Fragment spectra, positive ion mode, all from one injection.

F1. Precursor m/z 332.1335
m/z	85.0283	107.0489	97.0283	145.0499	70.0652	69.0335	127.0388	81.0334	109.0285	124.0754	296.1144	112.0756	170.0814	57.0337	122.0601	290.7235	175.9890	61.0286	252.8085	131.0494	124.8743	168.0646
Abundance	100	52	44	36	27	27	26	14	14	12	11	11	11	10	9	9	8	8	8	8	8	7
Ion formula C14H22NO8+; adduct and structure open. Retention 3.0 min. Collision energy 60.
Fragment ions: 170.0814 C8H12NO3+ | 168.0646 C8H10NO3+ | 145.0499 C6H9O4+ | 131.0494 C9H7O+ | 127.0388 C6H7O3+ | 109.0285 C6H5O2+ | 107.0489 C7H7O+ | 97.0283 C5H5O2+ | 85.0283 C4H5O2+ | 81.0334 C5H5O+ | 69.0335 C4H5O+ | 61.0286 C2H5O2+ | 57.0337 C3H5O+

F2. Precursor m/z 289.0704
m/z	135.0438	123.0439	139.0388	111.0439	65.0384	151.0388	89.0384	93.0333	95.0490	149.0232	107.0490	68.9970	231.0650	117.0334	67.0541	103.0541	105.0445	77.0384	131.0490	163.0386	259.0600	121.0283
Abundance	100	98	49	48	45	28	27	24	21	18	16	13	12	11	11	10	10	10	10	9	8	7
C15H13O6+; most likely C15H12O6 as [M+H]+. No structure assigned. Retention 3.0 min. Collision energy 60.
Fragment ions: 259.0600 C14H11O5+ | 231.0650 C13H11O4+ | 163.0386 C9H7O3+ | 151.0388 C8H7O3+ | 149.0232 C8H5O3+ | 139.0388 C7H7O3+ | 135.0438 C8H7O2+ | 131.0490 C9H7O+ | 123.0439 C7H7O2+ | 121.0283 C7H5O2+ | 117.0334 C8H5O+ | 111.0439 C6H7O2+ | 107.0490 C7H7O+ | 103.0541 C8H7+ | 95.0490 C6H7O+ | 93.0333 C6H5O+ | 89.0384 C7H5+ | 77.0384 C6H5+ | 68.9970 C3HO2+ | 67.0541 C5H7+ | 65.0384 C5H5+
Candidates for C15H12O6 [M+H]+, with the chance of each: 2-(3,4-dihydroxyphenyl)-2H-chromene-3,5,7-triol, OC1=Cc2c(O)cc(O)cc2OC1c1ccc(O)c(O)c1 (0.11) | O=C1Oc2cc(O)cc(O)c2CC1c1ccc(O)cc1O (0.03) | 2-(2,6-dihydroxyphenyl)-5,7-dihydroxy-4H-chromen-3-one, O=C1Cc2c(O)cc(O)cc2OC1c1c(O)cccc1O (0.03) | something else (0.83)

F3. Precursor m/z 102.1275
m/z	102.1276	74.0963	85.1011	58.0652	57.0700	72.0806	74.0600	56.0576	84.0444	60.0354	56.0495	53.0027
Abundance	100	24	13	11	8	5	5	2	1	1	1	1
C6H16N+; most likely C6H15N as [M+H]+. No structure assigned. Likely class: Organonitrogen compounds. Retention 3.0 min. Collision energy 60.
Fragment ions: 102.1276 C6H16N+ (precursor) | 85.1011 C6H13+ | 74.0963 C4H12N+ | 72.0806 C4H10N+ | 58.0652 C3H8N+ | 57.0700 C4H9+
Candidates for C6H15N [M+H]+, with the chance of each: Triethylamine, CCN(CC)CC (0.40) | something else (0.60)

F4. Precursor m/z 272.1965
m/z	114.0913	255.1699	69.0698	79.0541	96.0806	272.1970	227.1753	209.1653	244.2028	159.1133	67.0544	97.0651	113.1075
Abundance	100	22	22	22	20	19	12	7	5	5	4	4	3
C13H26N3O3+; most likely C13H25N3O3 as [M+H]+. No structure assigned. Retention 3.1 min. Collision energy 60.
Fragment ions: 272.1970 C13H26N3O3+ (precursor) | 255.1699 C13H23N2O3+ | 227.1753 C12H23N2O2+ | 209.1653 C12H21N2O+ | 159.1133 C7H15N2O2+ | 114.0913 C6H12NO+ | 96.0806 C6H10N+ | 79.0541 C6H7+ | 69.0698 C5H9+ | 67.0544 C5H7+
Candidates for C13H25N3O3 [M+H]+, with the chance of each: NC(=O)CCCCCNC(=O)CCCCCNC=O (in silico) (0.12) | something else (0.88)

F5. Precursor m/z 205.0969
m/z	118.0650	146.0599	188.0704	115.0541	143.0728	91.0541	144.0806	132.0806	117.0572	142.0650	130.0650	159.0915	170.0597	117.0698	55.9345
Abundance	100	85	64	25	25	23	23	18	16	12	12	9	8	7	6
[M+H]+ of Tryptophan (C11H12N2O2); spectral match. NC(Cc1c[nH]c2ccccc12)C(=O)O. (Organoheterocyclic compounds / Indoles and derivatives). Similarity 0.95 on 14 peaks. Retention 3.1 min. Collision energy 60.
Fragment ions: 188.0704 C11H10NO2+ | 170.0597 C11H8NO+ | 159.0915 C10H11N2+ tryptophan immonium | 146.0599 C9H8NO+ | 144.0806 C10H10N+ | 143.0728 C10H9N+• | 142.0650 C10H8N+ | 132.0806 C9H10N+ (piece *Cc1c[nH]c2ccccc12) | 130.0650 C9H8N+ indolylmethyl (quinolinium) | 118.0650 C8H8N+ (piece *c1c[nH]c2ccccc12) | 117.0572 C8H7N+• | 115.0541 C9H7+ | 91.0541 C7H7+

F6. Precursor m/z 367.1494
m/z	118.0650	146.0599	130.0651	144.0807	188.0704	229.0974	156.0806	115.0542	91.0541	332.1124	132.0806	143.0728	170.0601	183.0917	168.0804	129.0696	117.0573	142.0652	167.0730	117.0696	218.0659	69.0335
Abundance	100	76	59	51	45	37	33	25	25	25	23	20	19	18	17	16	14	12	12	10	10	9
Level 3: C17H22N2O7 | [M+H]+ | 1-beta-D-Glucopyranosyl-L-tryptophan or isomer | NC(Cc1cn(C2OC(CO)C(O)C(O)C2O)c2ccccc12)C(=O)O. Compound class: Nucleosides, nucleotides, and analogues > Nucleoside and nucleotide analogues. Retention 3.1 min. Collision energy 60.
Fragment ions: 332.1124 C17H18NO6+ | 229.0974 C13H13N2O2+ | 218.0659 C8H12NO6+ | 188.0704 C11H10NO2+ | 183.0917 C12H11N2+ | 170.0601 C11H8NO+ | 168.0804 C12H10N+ | 156.0806 C11H10N+ | 146.0599 C9H8NO+ | 144.0807 C10H10N+ | 143.0728 C10H9N+• | 132.0806 C9H10N+ | 130.0651 C9H8N+ | 129.0696 C10H9+ | 118.0650 C8H8N+

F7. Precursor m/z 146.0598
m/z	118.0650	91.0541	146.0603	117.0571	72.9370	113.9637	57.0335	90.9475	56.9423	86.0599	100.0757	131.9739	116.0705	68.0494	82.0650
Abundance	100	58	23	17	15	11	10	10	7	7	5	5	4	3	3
Ion formula C9H8NO+; adduct and structure open. May be an in-source fragment. Retention 3.1 min. Collision energy 60.
Fragment ions: 146.0603 C9H8NO+ (precursor) | 118.0650 C8H8N+ | 117.0571 C8H7N+• | 91.0541 C7H7+ | 57.0335 C3H5O+

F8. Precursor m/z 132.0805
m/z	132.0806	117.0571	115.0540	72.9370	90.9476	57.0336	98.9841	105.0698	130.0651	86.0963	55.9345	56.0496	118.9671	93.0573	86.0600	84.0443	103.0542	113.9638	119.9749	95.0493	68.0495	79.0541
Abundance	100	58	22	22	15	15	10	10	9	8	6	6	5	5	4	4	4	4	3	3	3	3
Ion formula C9H10N+; adduct and structure open. Retention 3.1 min. Collision energy 60.
Fragment ions: 132.0806 C9H10N+ (precursor) | 117.0571 C8H7N+• | 115.0540 C9H7+ | 105.0698 C8H9+ | 103.0542 C8H7+ | 79.0541 C6H7+ | 68.0495 C4H6N+ | 56.0496 C3H6N+

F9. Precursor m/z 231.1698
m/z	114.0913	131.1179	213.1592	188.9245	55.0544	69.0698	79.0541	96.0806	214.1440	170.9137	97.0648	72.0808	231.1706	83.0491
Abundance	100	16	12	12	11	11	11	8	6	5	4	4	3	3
Ion formula C11H23N2O3+; adduct and structure open. Retention 3.2 min. Collision energy 60.
Fragment ions: 231.1706 C11H23N2O3+ (precursor) | 214.1440 C11H20NO3+ | 213.1592 C11H21N2O2+ | 131.1179 C6H15N2O+ | 114.0913 C6H12NO+ | 96.0806 C6H10N+ | 79.0541 C6H7+ | 69.0698 C5H9+ | 55.0544 C4H7+
Candidates for C11H22N2O3 [M+H]+, with the chance of each: 6-(5-hydroxypentanoylamino)hexanamide, NC(=O)CCCCCNC(=O)CCCCO (0.24) | something else (0.76)

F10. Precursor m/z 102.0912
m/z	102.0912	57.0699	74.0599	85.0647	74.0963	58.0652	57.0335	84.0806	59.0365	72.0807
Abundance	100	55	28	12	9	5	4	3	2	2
Ion formula C5H12NO+; adduct and structure open. Likely class: Fatty Acyls. Retention 3.2 min. Collision energy 60.
Fragment ions: 102.0912 C5H12NO+ (precursor) | 85.0647 C5H9O+ | 84.0806 C5H10N+ | 74.0963 C4H12N+ | 74.0599 C3H8NO+ | 58.0652 C3H8N+ | 57.0699 C4H9+ | 57.0335 C3H5O+

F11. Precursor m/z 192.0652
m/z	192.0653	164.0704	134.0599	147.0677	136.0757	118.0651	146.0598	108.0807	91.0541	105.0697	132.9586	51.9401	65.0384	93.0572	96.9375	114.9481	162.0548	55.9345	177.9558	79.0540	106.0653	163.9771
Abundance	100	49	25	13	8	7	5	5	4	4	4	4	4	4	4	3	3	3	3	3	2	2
No annotation. Retention 3.2 min. Collision energy 60.

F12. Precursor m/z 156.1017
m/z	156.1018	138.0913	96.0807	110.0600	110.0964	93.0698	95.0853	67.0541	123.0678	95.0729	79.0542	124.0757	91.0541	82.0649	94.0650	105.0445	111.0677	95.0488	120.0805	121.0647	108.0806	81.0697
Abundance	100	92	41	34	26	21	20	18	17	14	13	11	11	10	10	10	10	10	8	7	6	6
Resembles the [M+H]+ spectrum of 5-acetyl-2,6-dimethyl-2,3-dihydro-1H-pyridin-4-one (CC(=O)C1=C(C)NC(C)CC1=O, m/z 168.1019); the precursor differs by -C. Ion C8H14NO2+, neutral C8H13NO2. The scaffold is a hypothesis. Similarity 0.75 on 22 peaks. Retention 3.2 min. Collision energy 60.
Fragment ions: 156.1018 C8H14NO2+ (precursor) | 138.0913 C8H12NO+ | 123.0678 C7H9NO+• | 121.0647 C8H9O+ | 120.0805 C8H10N+ | 110.0964 C7H12N+ | 110.0600 C6H8NO+ | 108.0806 C7H10N+ | 96.0807 C6H10N+ | 95.0488 C6H7O+ | 94.0650 C6H8N+ | 93.0698 C7H9+ | 91.0541 C7H7+ | 82.0649 C5H8N+ | 81.0697 C6H9+ | 79.0542 C6H7+ | 67.0541 C5H7+

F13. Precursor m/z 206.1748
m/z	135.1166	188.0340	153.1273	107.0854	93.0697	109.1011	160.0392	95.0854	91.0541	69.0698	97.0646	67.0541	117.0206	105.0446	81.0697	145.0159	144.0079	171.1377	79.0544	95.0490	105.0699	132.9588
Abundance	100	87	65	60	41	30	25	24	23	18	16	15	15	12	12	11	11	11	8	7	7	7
C10H24NO3+; most likely C10H20O3 as [M+NH4]+. No structure assigned. Retention 3.2 min. Collision energy 60.
Fragment ions: 171.1377 C10H19O2+ | 153.1273 C10H17O+ | 135.1166 C10H15+ | 109.1011 C8H13+ | 107.0854 C8H11+ | 105.0699 C8H9+ | 97.0646 C6H9O+ | 95.0854 C7H11+ | 95.0490 C6H7O+ | 93.0697 C7H9+ | 91.0541 C7H7+ | 81.0697 C6H9+ | 79.0544 C6H7+ | 69.0698 C5H9+ | 67.0541 C5H7+
Candidates for C10H20O3 [M+NH4]+, with the chance of each: p-Menthane-1,2,8-triol, CC(C)(O)C1CCC(C)(O)C(O)C1 (0.11) | something else (0.89)

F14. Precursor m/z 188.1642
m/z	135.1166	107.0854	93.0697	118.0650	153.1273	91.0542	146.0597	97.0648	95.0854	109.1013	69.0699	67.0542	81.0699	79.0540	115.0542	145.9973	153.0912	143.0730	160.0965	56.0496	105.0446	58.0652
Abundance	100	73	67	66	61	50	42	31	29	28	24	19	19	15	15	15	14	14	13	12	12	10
C10H22NO2+; most likely C10H18O2 as [M+NH4]+. No structure assigned. Retention 3.3 min. Collision energy 60.
Fragment ions: 153.1273 C10H17O+ | 135.1166 C10H15+ | 109.1013 C8H13+ | 107.0854 C8H11+ | 97.0648 C6H9O+ | 95.0854 C7H11+ | 93.0697 C7H9+ | 91.0542 C7H7+ | 81.0699 C6H9+ | 79.0540 C6H7+ | 69.0699 C5H9+ | 67.0542 C5H7+
Candidates for C10H18O2 [M+NH4]+, with the chance of each: 2-exo-hydroxy-1,8-cineole, CC1(C)OC2(C)CCC1CC2O (0.11) | Sobrerol, CC1=CCC(C(C)(C)O)CC1O (0.11) | something else (0.78)

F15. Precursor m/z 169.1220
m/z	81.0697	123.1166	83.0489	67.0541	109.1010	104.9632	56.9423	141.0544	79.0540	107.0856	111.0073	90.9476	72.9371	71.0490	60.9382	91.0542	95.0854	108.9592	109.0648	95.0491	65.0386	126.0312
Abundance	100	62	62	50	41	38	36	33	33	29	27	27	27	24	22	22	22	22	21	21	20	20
Ion formula C10H17O2+; adduct and structure open. Retention 3.3 min. Collision energy 60.
Fragment ions: 123.1166 C9H15+ | 109.1010 C8H13+ | 109.0648 C7H9O+ | 107.0856 C8H11+ | 95.0854 C7H11+ | 95.0491 C6H7O+ | 91.0542 C7H7+ | 83.0489 C5H7O+ | 81.0697 C6H9+ | 79.0540 C6H7+ | 71.0490 C4H7O+ | 67.0541 C5H7+ | 65.0386 C5H5+

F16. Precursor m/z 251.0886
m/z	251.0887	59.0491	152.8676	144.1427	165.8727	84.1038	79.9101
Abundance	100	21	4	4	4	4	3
C11H16NaO5+; most likely C11H16O5 as [M+Na]+. No structure assigned. This ion alone may not settle the call. Retention 3.3 min. Collision energy 60.
Fragment ions: 251.0887 C11H16NaO5+ (precursor) | 59.0491 C3H7O+

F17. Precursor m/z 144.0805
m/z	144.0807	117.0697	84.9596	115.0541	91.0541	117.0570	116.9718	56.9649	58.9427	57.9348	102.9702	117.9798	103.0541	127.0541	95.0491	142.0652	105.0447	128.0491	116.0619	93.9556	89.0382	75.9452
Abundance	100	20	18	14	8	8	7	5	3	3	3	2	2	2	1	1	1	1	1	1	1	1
Ion formula C10H10N+; adduct and structure open. Likely class: Indoles and derivatives. Retention 3.3 min. Collision energy 60.
Fragment ions: 144.0807 C10H10N+ (precursor) | 128.0491 C9H6N+ | 127.0541 C10H7+ | 117.0697 C9H9+ | 117.0570 C8H7N+• | 115.0541 C9H7+ | 103.0541 C8H7+ | 91.0541 C7H7+ | 89.0382 C7H5+

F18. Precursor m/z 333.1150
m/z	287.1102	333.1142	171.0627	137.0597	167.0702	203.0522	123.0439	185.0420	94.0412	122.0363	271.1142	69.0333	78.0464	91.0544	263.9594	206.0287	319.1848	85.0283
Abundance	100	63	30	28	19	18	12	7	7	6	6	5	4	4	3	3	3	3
C12H22NaO9+; most likely C12H22O9 as [M+Na]+. No structure assigned. This ion alone may not settle the call. Retention 3.3 min. Collision energy 60.
Fragment ions: 333.1142 C12H22NaO9+ (precursor) | 287.1102 C11H20NaO7+ | 271.1142 C11H20NaO6+ | 203.0522 C6H12NaO6+ | 185.0420 C6H10NaO5+ | 171.0627 C6H12NaO4+ | 167.0702 C9H11O3+ | 137.0597 C8H9O2+ | 123.0439 C7H7O2+ | 69.0333 C4H5O+

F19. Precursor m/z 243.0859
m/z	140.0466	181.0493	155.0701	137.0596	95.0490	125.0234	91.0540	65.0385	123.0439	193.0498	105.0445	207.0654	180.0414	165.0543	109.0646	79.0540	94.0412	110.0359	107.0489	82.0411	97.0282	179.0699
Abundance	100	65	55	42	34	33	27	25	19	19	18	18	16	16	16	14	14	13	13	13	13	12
C11H15O6+; most likely C11H14O6 as [M+H]+. No structure assigned. Likely class: Organooxygen compounds. Retention 3.4 min. Collision energy 60.
Fragment ions: 207.0654 C11H11O4+ | 193.0498 C10H9O4+ | 181.0493 C9H9O4+ | 180.0414 C9H8O4+• | 179.0699 C10H11O3+ | 165.0543 C9H9O3+ | 155.0701 C8H11O3+ | 140.0466 C7H8O3+• | 137.0596 C8H9O2+ | 125.0234 C6H5O3+ | 123.0439 C7H7O2+ | 110.0359 C6H6O2+• | 109.0646 C7H9O+ | 107.0489 C7H7O+ | 97.0282 C5H5O2+ | 95.0490 C6H7O+ | 94.0412 C6H6O+• | 91.0540 C7H7+ | 79.0540 C6H7+ | 65.0385 C5H5+
Candidates for C11H14O6 [M+H]+, with the chance of each: 2,3-dihydroxy-1-(4-hydroxy-3,5-dimethoxyphenyl)propan-1-one, COc1cc(C(=O)C(O)CO)cc(OC)c1O (0.48) | methyl 2-hydroxy-2-(4-hydroxy-3,5-dimethoxyphenyl)acetate, COC(=O)C(O)c1cc(OC)c(O)c(OC)c1 (0.03) | 3,3-dihydroxy-1-(4-hydroxy-3,5-dimethoxyphenyl)propan-1-one, COc1cc(C(=O)CC(O)O)cc(OC)c1O (0.03) | something else (0.46)

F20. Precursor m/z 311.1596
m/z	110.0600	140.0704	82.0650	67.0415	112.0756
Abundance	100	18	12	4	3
Ion formula C15H23N2O5+; adduct and structure open. Retention 3.4 min. Collision energy 60.
Fragment ions: 140.0704 C7H10NO2+ | 110.0600 C6H8NO+ | 82.0650 C5H8N+

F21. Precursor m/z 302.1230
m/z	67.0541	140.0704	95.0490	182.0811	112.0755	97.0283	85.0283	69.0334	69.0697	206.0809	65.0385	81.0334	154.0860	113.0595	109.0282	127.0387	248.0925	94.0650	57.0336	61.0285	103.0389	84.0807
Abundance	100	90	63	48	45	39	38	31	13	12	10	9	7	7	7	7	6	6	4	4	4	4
Ion formula C13H20NO7+; adduct and structure open. Retention 3.4 min. Collision energy 60.
Fragment ions: 206.0809 C11H12NO3+ | 182.0811 C9H12NO3+ | 154.0860 C8H12NO2+ | 140.0704 C7H10NO2+ | 127.0387 C6H7O3+ | 113.0595 C6H9O2+ | 112.0755 C6H10NO+ | 109.0282 C6H5O2+ | 97.0283 C5H5O2+ | 95.0490 C6H7O+ | 94.0650 C6H8N+ | 85.0283 C4H5O2+ | 81.0334 C5H5O+ | 69.0697 C5H9+ | 69.0334 C4H5O+ | 67.0541 C5H7+ | 65.0385 C5H5+ | 57.0336 C3H5O+

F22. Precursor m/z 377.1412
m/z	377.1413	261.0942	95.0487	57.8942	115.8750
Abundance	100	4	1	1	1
Ion formula C14H26NaO10+; adduct and structure open. Retention 3.4 min. Collision energy 60.
Fragment ions: 377.1413 C14H26NaO10+ (precursor) | 261.0942 C9H18NaO7+ | 95.0487 C6H7O+

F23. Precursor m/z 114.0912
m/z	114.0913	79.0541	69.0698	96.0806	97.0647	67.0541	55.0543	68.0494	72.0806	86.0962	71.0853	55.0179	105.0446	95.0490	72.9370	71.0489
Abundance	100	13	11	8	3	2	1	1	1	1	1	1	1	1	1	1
Ion formula C6H12NO+; adduct and structure open. Retention 3.4 min. Collision energy 60.
Fragment ions: 114.0913 C6H12NO+ (precursor) | 97.0647 C6H9O+ | 96.0806 C6H10N+ | 86.0962 C5H12N+ | 79.0541 C6H7+ | 72.0806 C4H10N+ | 71.0853 C5H11+ | 71.0489 C4H7O+ | 69.0698 C5H9+ | 68.0494 C4H6N+ | 67.0541 C5H7+ | 55.0543 C4H7+ | 55.0179 C3H3O+

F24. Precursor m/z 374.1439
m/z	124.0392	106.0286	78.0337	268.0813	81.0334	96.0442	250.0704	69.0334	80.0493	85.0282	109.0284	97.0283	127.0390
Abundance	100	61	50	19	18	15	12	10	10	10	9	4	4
Ion formula C16H24NO9+; adduct and structure open. Retention 3.4 min. Collision energy 60.
Fragment ions: 268.0813 C12H14NO6+ | 127.0390 C6H7O3+ | 124.0392 C6H6NO2+ | 109.0284 C6H5O2+ | 106.0286 C6H4NO+ | 97.0283 C5H5O2+ | 96.0442 C5H6NO+ | 85.0282 C4H5O2+ | 81.0334 C5H5O+ | 80.0493 C5H6N+ | 78.0337 C5H4N+ | 69.0334 C4H5O+

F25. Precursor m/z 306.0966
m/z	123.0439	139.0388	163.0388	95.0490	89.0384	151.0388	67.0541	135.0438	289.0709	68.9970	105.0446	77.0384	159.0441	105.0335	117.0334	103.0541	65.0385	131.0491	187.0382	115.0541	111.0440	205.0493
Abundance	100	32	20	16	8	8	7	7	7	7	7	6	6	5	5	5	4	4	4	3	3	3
Ion formula C15H16NO6+; adduct and structure open. Retention 3.5 min. Collision energy 60.
Fragment ions: 289.0709 C15H13O6+ | 163.0388 C9H7O3+ | 159.0441 C10H7O2+ | 151.0388 C8H7O3+ | 139.0388 C7H7O3+ | 135.0438 C8H7O2+ | 123.0439 C7H7O2+ | 117.0334 C8H5O+ | 105.0335 C7H5O+ | 103.0541 C8H7+ | 95.0490 C6H7O+ | 89.0384 C7H5+ | 77.0384 C6H5+ | 68.9970 C3HO2+ | 67.0541 C5H7+ | 65.0385 C5H5+

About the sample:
Mass spectrometer: Thermo Q Exactive Orbitrap
Method: positive mode
Run type: pooled QC
Sample: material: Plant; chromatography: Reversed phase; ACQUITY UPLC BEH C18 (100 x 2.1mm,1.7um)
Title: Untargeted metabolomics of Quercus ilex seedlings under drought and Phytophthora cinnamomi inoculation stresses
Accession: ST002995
